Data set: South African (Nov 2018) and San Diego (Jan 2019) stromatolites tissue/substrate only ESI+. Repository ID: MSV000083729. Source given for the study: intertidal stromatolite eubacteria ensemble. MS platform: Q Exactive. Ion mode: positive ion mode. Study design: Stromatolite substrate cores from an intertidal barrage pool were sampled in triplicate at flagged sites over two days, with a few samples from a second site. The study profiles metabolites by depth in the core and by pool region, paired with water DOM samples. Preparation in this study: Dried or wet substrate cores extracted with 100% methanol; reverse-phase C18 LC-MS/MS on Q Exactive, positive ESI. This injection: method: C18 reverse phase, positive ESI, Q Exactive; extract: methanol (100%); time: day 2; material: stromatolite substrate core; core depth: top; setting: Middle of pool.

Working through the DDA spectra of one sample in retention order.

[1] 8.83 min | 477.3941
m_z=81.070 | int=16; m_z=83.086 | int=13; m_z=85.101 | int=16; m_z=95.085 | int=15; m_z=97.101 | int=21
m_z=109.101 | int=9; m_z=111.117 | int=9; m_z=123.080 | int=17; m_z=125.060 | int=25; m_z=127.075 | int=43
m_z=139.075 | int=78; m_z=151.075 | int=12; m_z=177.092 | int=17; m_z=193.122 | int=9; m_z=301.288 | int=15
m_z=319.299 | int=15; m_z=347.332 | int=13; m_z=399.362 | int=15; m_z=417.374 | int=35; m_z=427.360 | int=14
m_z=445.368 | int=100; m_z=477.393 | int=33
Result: Ion formula C30H53O4+; adduct and structure open. Class: Prenol lipids.
Fragment ions: 477.393 C30H53O4+ (precursor); 445.368 C29H49O3+ (loss of CH4O); 417.374 C28H49O2+ (loss of C2H4O2); 399.362 C28H47O+ (loss of C2H6O3); 347.332 C24H43O+; 319.299 C22H39O+; 193.122 C12H17O2+; 177.092 C11H13O2+; 151.075 C9H11O2+; 139.075 C8H11O2+; 127.075 C7H11O2+; 125.060 C7H9O2+; 123.080 C8H11O+; 111.117 C8H15+; 109.101 C8H13+; 97.101 C7H13+; 95.085 C7H11+; 85.101 C6H13+; 83.086 C6H11+; 81.070 C6H9+

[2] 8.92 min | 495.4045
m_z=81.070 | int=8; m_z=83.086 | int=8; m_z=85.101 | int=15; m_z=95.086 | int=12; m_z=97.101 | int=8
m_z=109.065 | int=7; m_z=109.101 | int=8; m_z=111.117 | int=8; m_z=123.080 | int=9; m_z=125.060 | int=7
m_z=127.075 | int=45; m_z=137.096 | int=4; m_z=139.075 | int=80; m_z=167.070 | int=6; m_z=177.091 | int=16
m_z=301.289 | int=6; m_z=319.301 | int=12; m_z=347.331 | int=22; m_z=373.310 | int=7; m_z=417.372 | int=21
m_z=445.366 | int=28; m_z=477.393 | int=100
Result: Ion formula C30H55O5+; adduct and structure open.
Fragment ions: 477.393 C30H53O4+ (loss of H2O); 445.366 C29H49O3+ (loss of CH6O2); 417.372 C28H49O2+ (loss of C2H6O3); 347.331 C24H43O+; 319.301 C22H39O+; 301.289 C22H37+; 177.091 C11H13O2+; 167.070 C9H11O3+; 139.075 C8H11O2+; 127.075 C7H11O2+; 125.060 C7H9O2+; 123.080 C8H11O+; 111.117 C8H15+; 109.101 C8H13+; 109.065 C7H9O+; 97.101 C7H13+; 95.086 C7H11+; 85.101 C6H13+; 83.086 C6H11+; 81.070 C6H9+

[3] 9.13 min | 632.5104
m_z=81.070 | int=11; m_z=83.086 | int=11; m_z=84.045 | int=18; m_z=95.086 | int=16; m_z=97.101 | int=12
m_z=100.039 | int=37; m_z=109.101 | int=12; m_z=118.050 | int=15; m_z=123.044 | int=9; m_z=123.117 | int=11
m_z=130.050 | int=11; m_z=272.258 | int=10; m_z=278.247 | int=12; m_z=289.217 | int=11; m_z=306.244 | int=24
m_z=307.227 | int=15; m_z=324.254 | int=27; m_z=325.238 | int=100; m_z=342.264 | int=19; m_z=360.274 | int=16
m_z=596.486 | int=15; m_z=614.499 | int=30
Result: Likely formula C35H69NO8 ([M+H]+, ion C35H70NO8+).
Fragment ions: 614.499 C35H68NO7+ (loss of H2O); 596.486 C35H66NO6+ (loss of 2 H2O); 360.274 C19H38NO5+; 342.264 C19H36NO4+; 325.238 C19H33O4+; 324.254 C19H34NO3+; 307.227 C19H31O3+; 306.244 C19H32NO2+; 289.217 C19H29O2+; 272.258 C16H34NO2+; 130.050 C5H8NO3+; 123.117 C9H15+; 123.044 C7H7O2+; 118.050 C4H8NO3+; 109.101 C8H13+; 100.039 C4H6NO2+; 97.101 C7H13+; 95.086 C7H11+; 84.045 C4H6NO+; 83.086 C6H11+; 81.070 C6H9+

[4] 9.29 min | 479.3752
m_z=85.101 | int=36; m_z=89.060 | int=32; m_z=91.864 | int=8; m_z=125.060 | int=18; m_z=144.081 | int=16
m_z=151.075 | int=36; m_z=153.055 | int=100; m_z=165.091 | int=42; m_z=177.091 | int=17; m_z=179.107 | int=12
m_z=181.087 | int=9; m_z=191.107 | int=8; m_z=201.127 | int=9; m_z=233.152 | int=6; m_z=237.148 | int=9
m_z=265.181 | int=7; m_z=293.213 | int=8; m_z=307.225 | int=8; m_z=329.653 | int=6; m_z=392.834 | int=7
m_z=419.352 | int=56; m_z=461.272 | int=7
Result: Likely formula C29H50O5 ([M+H]+, ion C29H51O5+).
Fragment ions: 419.352 C27H47O3+ (loss of C2H4O2); 265.181 C16H25O3+; 237.148 C14H21O3+; 201.127 C14H17O+; 191.107 C12H15O2+; 181.087 C10H13O3+; 179.107 C11H15O2+; 177.091 C11H13O2+; 165.091 C10H13O2+; 153.055 C8H9O3+; 151.075 C9H11O2+; 125.060 C7H9O2+; 85.101 C6H13+

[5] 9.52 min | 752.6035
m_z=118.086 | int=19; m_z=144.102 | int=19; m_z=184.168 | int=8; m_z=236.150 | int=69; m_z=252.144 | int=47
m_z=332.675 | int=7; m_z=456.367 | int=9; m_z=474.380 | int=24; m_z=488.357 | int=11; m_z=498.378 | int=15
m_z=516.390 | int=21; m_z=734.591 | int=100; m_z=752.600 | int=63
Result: Tentative composition C44H82NO8+.
Fragment ions: 752.600 C44H82NO8+ (precursor); 734.591 C44H80NO7+ (loss of H2O); 516.390 C28H54NO7+; 498.378 C28H52NO6+; 488.357 C26H50NO7+; 474.380 C26H52NO6+; 456.367 C26H50NO5+; 252.144 C10H22NO6+; 236.150 C10H22NO5+; 144.102 C7H14NO2+; 118.086 C5H12NO2+

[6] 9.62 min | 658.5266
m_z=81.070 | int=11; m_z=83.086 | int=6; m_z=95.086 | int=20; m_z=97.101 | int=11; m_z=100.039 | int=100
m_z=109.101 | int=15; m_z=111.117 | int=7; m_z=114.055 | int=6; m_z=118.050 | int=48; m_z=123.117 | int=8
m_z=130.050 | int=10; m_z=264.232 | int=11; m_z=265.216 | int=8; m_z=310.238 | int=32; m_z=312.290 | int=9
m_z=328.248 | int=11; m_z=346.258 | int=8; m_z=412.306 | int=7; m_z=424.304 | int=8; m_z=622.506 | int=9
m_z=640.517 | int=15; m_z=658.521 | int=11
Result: Likely formula C37H71NO8 ([M+H]+, ion C37H72NO8+).
Fragment ions: 658.521 C37H72NO8+ (precursor); 640.517 C37H70NO7+ (loss of H2O); 622.506 C37H68NO6+ (loss of 2 H2O); 412.306 C23H42NO5+; 346.258 C18H36NO5+; 328.248 C18H34NO4+; 312.290 C19H38NO2+; 310.238 C18H32NO3+; 265.216 C17H29O2+; 264.232 C17H30NO+; 130.050 C5H8NO3+; 123.117 C9H15+; 118.050 C4H8NO3+; 114.055 C5H8NO2+; 111.117 C8H15+; 109.101 C8H13+; 100.039 C4H6NO2+; 97.101 C7H13+; 95.086 C7H11+; 83.086 C6H11+; 81.070 C6H9+

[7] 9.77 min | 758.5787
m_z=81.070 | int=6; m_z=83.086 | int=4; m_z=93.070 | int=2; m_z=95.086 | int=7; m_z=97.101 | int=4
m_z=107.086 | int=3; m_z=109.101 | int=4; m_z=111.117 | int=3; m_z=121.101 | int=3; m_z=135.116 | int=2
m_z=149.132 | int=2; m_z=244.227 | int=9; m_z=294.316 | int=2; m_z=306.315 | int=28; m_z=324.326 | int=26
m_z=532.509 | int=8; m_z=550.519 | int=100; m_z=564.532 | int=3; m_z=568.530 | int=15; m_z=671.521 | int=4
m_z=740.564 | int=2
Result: Ion C42H80NO10+; neutral C42H79NO10, RDBE 4; structure open.
Fragment ions: 568.530 C35H70NO4+; 550.519 C35H68NO3+; 532.509 C35H66NO2+; 324.326 C21H42NO+; 306.315 C21H40N+; 244.227 C14H30NO2+; 97.101 C7H13+; 95.086 C7H11+; 81.070 C6H9+

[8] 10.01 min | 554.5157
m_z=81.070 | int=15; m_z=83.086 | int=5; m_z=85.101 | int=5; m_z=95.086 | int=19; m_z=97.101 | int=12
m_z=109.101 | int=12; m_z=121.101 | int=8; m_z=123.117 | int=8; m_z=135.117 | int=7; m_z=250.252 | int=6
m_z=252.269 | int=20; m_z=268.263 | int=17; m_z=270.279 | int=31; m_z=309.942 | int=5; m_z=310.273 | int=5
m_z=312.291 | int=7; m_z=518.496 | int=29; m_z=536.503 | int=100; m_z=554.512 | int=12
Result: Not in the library, but it fragments like Cer 32:0;O2 offset by +42.0106 = +C2H2O. (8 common, 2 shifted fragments) Formula C34H67NO4, [M+H]+. The scaffold is a hypothesis.
Fragment ions: 554.512 C34H68NO4+ (precursor); 536.503 C34H66NO3+ (loss of H2O); 518.496 C34H64NO2+ (loss of 2 H2O); 312.291 C19H38NO2+; 270.279 C17H36NO+; 252.269 C17H34N+; 123.117 C9H15+; 109.101 C8H13+; 97.101 C7H13+; 95.086 C7H11+; 83.086 C6H11+; 81.070 C6H9+

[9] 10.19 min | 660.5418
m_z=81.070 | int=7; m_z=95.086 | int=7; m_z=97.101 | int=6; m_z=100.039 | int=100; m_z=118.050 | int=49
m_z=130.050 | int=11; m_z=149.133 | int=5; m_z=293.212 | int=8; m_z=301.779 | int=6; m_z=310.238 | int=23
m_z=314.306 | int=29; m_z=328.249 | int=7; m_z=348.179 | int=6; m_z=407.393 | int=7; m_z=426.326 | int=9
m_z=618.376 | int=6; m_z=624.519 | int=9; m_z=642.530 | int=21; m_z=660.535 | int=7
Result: Tentative composition C37H74NO8+.
Fragment ions: 660.535 C37H74NO8+ (precursor); 642.530 C37H72NO7+ (loss of H2O); 624.519 C37H70NO6+ (loss of 2 H2O); 328.249 C18H34NO4+; 314.306 C19H40NO2+; 310.238 C18H32NO3+; 293.212 C18H29O3+; 149.133 C11H17+; 130.050 C5H8NO3+; 118.050 C4H8NO3+; 100.039 C4H6NO2+; 97.101 C7H13+; 95.086 C7H11+; 81.070 C6H9+

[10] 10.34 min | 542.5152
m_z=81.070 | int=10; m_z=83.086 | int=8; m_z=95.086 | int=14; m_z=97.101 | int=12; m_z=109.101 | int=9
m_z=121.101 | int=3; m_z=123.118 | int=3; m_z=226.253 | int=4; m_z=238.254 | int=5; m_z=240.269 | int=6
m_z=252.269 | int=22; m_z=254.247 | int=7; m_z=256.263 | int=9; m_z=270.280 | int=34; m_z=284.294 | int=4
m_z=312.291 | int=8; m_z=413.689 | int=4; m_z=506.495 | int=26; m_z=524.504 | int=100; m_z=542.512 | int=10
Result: Likely formula C33H67NO4 ([M+H]+, ion C33H68NO4+). Class: Sphingolipids.
Fragment ions: 542.512 C33H68NO4+ (precursor); 524.504 C33H66NO3+ (loss of H2O); 506.495 C33H64NO2+ (loss of 2 H2O); 312.291 C19H38NO2+; 284.294 C18H38NO+; 270.280 C17H36NO+; 256.263 C16H34NO+; 254.247 C16H32NO+; 252.269 C17H34N+; 240.269 C16H34N+; 109.101 C8H13+; 97.101 C7H13+; 95.086 C7H11+; 83.086 C6H11+; 81.070 C6H9+

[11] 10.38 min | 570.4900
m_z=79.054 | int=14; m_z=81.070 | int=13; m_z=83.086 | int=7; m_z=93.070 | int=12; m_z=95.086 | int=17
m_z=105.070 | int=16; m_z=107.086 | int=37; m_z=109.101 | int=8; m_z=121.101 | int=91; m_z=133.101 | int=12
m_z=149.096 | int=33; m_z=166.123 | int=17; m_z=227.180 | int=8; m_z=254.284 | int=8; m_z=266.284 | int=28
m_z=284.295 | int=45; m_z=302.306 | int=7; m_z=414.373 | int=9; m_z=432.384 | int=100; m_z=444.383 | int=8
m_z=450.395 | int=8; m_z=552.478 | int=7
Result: Ion C37H64NO3+; neutral C37H63NO3, RDBE 7; structure open.
Fragment ions: 552.478 C37H62NO2+ (loss of H2O); 450.395 C28H52NO3+; 444.383 C29H50NO2+; 432.384 C28H50NO2+; 414.373 C28H48NO+; 302.306 C18H40NO2+; 284.295 C18H38NO+; 266.284 C18H36N+; 254.284 C17H36N+; 227.180 C17H23+; 166.123 C10H16NO+; 149.096 C10H13O+; 133.101 C10H13+; 121.101 C9H13+; 109.101 C8H13+; 107.086 C8H11+; 105.070 C8H9+; 95.086 C7H11+; 93.070 C7H9+; 83.086 C6H11+; 81.070 C6H9+; 79.054 C6H7+

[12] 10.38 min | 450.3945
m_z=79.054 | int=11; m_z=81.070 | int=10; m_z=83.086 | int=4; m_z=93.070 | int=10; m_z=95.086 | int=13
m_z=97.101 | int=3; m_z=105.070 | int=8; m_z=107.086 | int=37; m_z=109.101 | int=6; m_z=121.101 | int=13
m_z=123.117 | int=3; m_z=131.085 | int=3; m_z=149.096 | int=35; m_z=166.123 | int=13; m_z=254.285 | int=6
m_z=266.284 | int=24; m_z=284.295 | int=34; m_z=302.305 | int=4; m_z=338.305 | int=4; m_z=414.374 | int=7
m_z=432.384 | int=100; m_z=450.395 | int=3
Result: Lipid Cer 28:3;O2 (C28H51NO3, [M+H]+); chains and positions are not fixed.
Fragment ions: 450.395 C28H52NO3+ (precursor); 432.384 C28H50NO2+ (loss of H2O); 414.374 C28H48NO+ (loss of 2 H2O); 302.305 C18H40NO2+; 284.295 C18H38NO+; 266.284 C18H36N+; 254.285 C17H36N+; 166.123 C10H16NO+; 149.096 C10H13O+; 121.101 C9H13+; 109.101 C8H13+; 107.086 C8H11+; 105.070 C8H9+; 95.086 C7H11+; 93.070 C7H9+; 83.086 C6H11+; 81.070 C6H9+; 79.054 C6H7+

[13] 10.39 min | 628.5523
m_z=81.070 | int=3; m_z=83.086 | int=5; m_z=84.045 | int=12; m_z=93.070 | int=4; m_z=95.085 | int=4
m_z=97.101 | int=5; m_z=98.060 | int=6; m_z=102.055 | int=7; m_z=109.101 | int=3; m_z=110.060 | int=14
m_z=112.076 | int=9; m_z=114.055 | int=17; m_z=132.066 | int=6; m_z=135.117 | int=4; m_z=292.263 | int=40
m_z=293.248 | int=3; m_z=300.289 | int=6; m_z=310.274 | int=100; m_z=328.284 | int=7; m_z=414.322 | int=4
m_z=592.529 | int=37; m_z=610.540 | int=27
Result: Ion formula C37H74NO6+; adduct and structure open.
Fragment ions: 610.540 C37H72NO5+ (loss of H2O); 592.529 C37H70NO4+ (loss of 2 H2O); 328.284 C19H38NO3+; 310.274 C19H36NO2+; 300.289 C18H38NO2+; 292.263 C19H34NO+; 132.066 C5H10NO3+; 114.055 C5H8NO2+; 112.076 C6H10NO+; 110.060 C6H8NO+; 102.055 C4H8NO2+; 98.060 C5H8NO+; 97.101 C7H13+; 95.085 C7H11+; 93.070 C7H9+; 84.045 C4H6NO+; 83.086 C6H11+

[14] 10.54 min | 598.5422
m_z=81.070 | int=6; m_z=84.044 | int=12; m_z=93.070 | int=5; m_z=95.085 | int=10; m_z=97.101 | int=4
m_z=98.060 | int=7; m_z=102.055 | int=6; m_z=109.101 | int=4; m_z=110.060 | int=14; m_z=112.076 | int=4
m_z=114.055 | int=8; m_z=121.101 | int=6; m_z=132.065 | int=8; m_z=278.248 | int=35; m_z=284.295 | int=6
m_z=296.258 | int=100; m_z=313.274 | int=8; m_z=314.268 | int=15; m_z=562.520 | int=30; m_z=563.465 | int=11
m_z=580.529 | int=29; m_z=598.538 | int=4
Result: Ion formula C36H72NO5+; adduct and structure open.
Fragment ions: 598.538 C36H72NO5+ (precursor); 580.529 C36H70NO4+ (loss of H2O); 562.520 C36H68NO3+ (loss of 2 H2O); 314.268 C18H36NO3+; 313.274 C19H37O3+; 296.258 C18H34NO2+; 284.295 C18H38NO+; 278.248 C18H32NO+; 132.065 C5H10NO3+; 121.101 C9H13+; 114.055 C5H8NO2+; 112.076 C6H10NO+; 110.060 C6H8NO+; 109.101 C8H13+; 102.055 C4H8NO2+; 98.060 C5H8NO+; 97.101 C7H13+; 95.085 C7H11+; 93.070 C7H9+; 84.044 C4H6NO+; 81.070 C6H9+

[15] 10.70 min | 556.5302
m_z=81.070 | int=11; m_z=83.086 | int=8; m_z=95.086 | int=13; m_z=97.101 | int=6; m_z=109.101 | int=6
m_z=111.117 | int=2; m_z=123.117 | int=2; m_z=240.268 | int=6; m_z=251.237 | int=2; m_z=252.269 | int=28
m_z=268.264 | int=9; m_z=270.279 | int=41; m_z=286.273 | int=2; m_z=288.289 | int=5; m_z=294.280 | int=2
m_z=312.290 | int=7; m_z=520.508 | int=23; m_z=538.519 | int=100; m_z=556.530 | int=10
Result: Likely formula C34H69NO4 ([M+H]+, ion C34H70NO4+). Class: Sphingolipids.
Fragment ions: 556.530 C34H70NO4+ (precursor); 538.519 C34H68NO3+ (loss of H2O); 520.508 C34H66NO2+ (loss of 2 H2O); 312.290 C19H38NO2+; 288.289 C17H38NO2+; 270.279 C17H36NO+; 268.264 C17H34NO+; 252.269 C17H34N+; 240.268 C16H34N+; 109.101 C8H13+; 97.101 C7H13+; 95.086 C7H11+; 83.086 C6H11+; 81.070 C6H9+

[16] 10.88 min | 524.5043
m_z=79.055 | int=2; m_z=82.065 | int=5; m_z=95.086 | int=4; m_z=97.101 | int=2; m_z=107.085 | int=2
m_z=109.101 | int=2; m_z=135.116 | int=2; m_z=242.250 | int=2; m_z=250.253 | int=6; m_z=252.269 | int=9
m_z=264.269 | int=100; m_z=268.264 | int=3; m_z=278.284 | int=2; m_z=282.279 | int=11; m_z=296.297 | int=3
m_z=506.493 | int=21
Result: Lipid: Cer 18:1;O2/15:0 (C33H65NO3, [M+H]+).
Fragment ions: 506.493 C33H64NO2+ (loss of H2O); 282.279 C18H36NO+; 264.269 C18H34N+; 252.269 C17H34N+; 250.253 C17H32N+; 95.086 C7H11+; 82.065 C5H8N+

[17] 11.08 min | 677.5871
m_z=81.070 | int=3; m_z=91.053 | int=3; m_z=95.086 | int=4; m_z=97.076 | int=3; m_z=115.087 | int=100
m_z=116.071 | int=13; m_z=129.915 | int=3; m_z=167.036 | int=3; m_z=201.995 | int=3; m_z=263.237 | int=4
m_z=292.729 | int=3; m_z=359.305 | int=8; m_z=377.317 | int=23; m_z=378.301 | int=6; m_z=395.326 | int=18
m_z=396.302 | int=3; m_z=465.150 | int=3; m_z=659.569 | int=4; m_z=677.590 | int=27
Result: Likely formula C41H76N2O5 ([M+H]+, ion C41H77N2O5+). Class: Carboxylic acids and derivatives.
Structure candidates for C41H76N2O5 [M+H]+, most likely first: CCCCCCCCC=CCCCCCCCC(=O)OC(C=CCCCCCCCC)CCCCCCC(=O)NC(CCCN)C(=O)O, p=0.06; CCCCCCCCC=CCCCCCCCC(=O)OC(CCCCCC=CCCCCCCCC)CC(=O)NC(CCCN)C(=O)O (in silico), p=0.05; not listed, p=0.89
Fragment ions: 677.590 C41H77N2O5+ (precursor); 395.326 C23H43N2O3+; 378.301 C23H40NO3+; 377.317 C23H41N2O2+; 359.305 C23H39N2O+; 116.071 C5H10NO2+; 115.087 C5H11N2O+; 95.086 C7H11+

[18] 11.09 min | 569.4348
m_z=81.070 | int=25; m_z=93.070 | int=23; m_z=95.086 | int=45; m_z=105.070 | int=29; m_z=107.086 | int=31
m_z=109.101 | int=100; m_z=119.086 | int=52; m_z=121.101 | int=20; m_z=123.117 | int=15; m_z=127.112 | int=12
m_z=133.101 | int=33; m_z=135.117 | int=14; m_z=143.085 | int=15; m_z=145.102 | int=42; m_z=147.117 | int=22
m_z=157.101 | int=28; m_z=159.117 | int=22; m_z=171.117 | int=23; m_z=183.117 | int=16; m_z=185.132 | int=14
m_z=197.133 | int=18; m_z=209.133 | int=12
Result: C40H56O2, [M+H]+: Zeaxanthin or an isomer (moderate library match). CC(C=CC=C(C)C=CC1=C(C)CC(O)CC1(C)C)=CC=CC=C(C)C=CC=C(C)C=CC1=C(C)CC(O)CC1(C)C. (Lipids and lipid-like molecules > Prenol lipids).
Fragment ions: 209.133 C16H17+; 197.133 C15H17+; 185.132 C14H17+; 183.117 C14H15+; 171.117 C13H15+; 159.117 C12H15+; 157.101 C12H13+; 147.117 C11H15+; 145.102 C11H13+; 143.085 C11H11+; 135.117 C10H15+; 133.101 C10H13+; 121.101 C9H13+; 119.086 C9H11+; 109.101 C8H13+; 107.086 C8H11+; 105.070 C8H9+; 95.086 C7H11+; 93.070 C7H9+

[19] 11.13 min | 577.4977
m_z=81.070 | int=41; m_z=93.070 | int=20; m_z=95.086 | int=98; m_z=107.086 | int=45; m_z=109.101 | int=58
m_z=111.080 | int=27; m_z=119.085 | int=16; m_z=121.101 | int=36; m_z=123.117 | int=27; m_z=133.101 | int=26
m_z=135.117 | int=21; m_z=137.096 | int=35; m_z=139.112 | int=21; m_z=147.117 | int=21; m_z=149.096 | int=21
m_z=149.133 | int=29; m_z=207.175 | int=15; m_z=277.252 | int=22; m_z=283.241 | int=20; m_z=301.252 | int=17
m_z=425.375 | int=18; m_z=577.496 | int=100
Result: Tentative composition C40H65O2+.
Fragment ions: 577.496 C40H65O2+ (precursor); 301.252 C21H33O+; 283.241 C21H31+; 277.252 C19H33O+; 207.175 C14H23O+; 149.133 C11H17+; 149.096 C10H13O+; 147.117 C11H15+; 139.112 C9H15O+; 137.096 C9H13O+; 135.117 C10H15+; 133.101 C10H13+; 123.117 C9H15+; 121.101 C9H13+; 119.085 C9H11+; 111.080 C7H11O+; 109.101 C8H13+; 107.086 C8H11+; 95.086 C7H11+; 93.070 C7H9+; 81.070 C6H9+

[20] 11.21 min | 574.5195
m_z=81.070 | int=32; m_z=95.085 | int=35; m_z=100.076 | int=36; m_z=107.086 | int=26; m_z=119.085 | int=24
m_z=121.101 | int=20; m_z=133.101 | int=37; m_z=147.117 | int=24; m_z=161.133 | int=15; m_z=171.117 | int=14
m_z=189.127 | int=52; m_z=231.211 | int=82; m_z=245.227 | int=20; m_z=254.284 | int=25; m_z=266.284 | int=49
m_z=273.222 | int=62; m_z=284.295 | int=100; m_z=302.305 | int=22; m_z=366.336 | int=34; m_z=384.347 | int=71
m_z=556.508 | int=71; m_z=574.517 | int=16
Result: Tentative composition C37H68NO3+.
Fragment ions: 574.517 C37H68NO3+ (precursor); 556.508 C37H66NO2+ (loss of H2O); 384.347 C23H46NO3+; 366.336 C23H44NO2+; 302.305 C18H40NO2+; 284.295 C18H38NO+; 273.222 C19H29O+; 266.284 C18H36N+; 254.284 C17H36N+; 245.227 C18H29+; 231.211 C17H27+; 189.127 C13H17O+; 171.117 C13H15+; 161.133 C12H17+; 147.117 C11H15+; 133.101 C10H13+; 121.101 C9H13+; 119.085 C9H11+; 107.086 C8H11+; 100.076 C5H10NO+; 95.085 C7H11+; 81.070 C6H9+

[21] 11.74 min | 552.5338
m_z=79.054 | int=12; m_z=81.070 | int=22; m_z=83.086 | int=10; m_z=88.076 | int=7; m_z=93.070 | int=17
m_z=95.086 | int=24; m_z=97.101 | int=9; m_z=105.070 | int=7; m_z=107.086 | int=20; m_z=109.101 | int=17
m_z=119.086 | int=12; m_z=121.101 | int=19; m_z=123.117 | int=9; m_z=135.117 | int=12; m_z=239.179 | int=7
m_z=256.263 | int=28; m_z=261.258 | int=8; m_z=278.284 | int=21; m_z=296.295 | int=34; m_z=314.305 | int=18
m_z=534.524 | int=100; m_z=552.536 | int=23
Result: Likely formula C35H69NO3 ([M+H]+, ion C35H70NO3+).
Fragment ions: 552.536 C35H70NO3+ (precursor); 534.524 C35H68NO2+ (loss of H2O); 314.305 C19H40NO2+; 296.295 C19H38NO+; 278.284 C19H36N+; 261.258 C19H33+; 256.263 C16H34NO+; 135.117 C10H15+; 123.117 C9H15+; 121.101 C9H13+; 119.086 C9H11+; 109.101 C8H13+; 107.086 C8H11+; 105.070 C8H9+; 97.101 C7H13+; 95.086 C7H11+; 93.070 C7H9+; 88.076 C4H10NO+; 83.086 C6H11+; 81.070 C6H9+; 79.054 C6H7+

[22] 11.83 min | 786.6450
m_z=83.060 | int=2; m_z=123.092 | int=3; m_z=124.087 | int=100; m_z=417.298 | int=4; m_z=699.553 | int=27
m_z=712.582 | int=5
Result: Unknown.

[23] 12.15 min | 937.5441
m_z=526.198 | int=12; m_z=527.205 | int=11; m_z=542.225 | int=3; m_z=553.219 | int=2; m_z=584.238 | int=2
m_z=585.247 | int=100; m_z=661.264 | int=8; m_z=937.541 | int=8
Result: Unknown.

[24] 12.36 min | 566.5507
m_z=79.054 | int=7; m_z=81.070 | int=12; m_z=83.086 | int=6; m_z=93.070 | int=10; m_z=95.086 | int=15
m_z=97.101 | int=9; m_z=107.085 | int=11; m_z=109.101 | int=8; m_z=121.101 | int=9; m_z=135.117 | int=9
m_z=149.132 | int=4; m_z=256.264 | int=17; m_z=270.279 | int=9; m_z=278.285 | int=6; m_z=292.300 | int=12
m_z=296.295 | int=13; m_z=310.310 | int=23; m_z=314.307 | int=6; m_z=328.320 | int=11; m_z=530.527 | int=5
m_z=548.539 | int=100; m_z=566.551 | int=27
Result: Lipid Cer 36:1;O2 (C36H71NO3, [M+H]+); chains and positions are not fixed.
Fragment ions: 566.551 C36H72NO3+ (precursor); 548.539 C36H70NO2+ (loss of H2O); 314.307 C19H40NO2+; 310.310 C20H40NO+; 296.295 C19H38NO+; 292.300 C20H38N+; 278.285 C19H36N+; 270.279 C17H36NO+; 256.264 C16H34NO+; 135.117 C10H15+; 121.101 C9H13+; 109.101 C8H13+; 107.085 C8H11+; 97.101 C7H13+; 95.086 C7H11+; 93.070 C7H9+; 83.086 C6H11+; 81.070 C6H9+; 79.054 C6H7+

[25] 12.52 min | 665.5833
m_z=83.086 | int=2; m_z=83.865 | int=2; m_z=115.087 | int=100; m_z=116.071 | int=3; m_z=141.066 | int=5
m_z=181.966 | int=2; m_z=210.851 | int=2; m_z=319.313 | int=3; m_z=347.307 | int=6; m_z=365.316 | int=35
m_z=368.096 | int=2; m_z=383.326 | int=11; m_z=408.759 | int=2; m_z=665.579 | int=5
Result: Likely formula C40H76N2O5 ([M+H]+, ion C40H77N2O5+). Class: Carboxylic acids and derivatives.
Structure candidates for C40H76N2O5 [M+H]+, most likely first: CCCCCCCCC=CCCCCCCCC(=O)OC(CCCCCCCCCCCCCC)CC(=O)NC(CCCN)C(=O)O (in silico), p=0.18; CCCCCCCCC=CCCCCCCCC(=O)OC(CCCCCCCC)CCCCCCCC(=O)NC(CCCN)C(=O)O, p=0.09; not listed, p=0.73
Fragment ions: 665.579 C40H77N2O5+ (precursor); 383.326 C22H43N2O3+; 365.316 C22H41N2O2+; 347.307 C22H39N2O+; 141.066 C6H9N2O2+; 115.087 C5H11N2O+

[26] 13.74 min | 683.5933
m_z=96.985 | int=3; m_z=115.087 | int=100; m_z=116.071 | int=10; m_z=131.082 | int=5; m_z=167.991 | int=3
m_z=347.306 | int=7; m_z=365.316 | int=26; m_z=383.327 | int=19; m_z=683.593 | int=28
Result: Likely formula C40H78N2O6 ([M+H]+, ion C40H79N2O6+). Class: Carboxylic acids and derivatives.
Fragment ions: 683.593 C40H79N2O6+ (precursor); 383.327 C22H43N2O3+; 365.316 C22H41N2O2+; 347.306 C22H39N2O+; 131.082 C5H11N2O2+; 116.071 C5H10NO2+; 115.087 C5H11N2O+
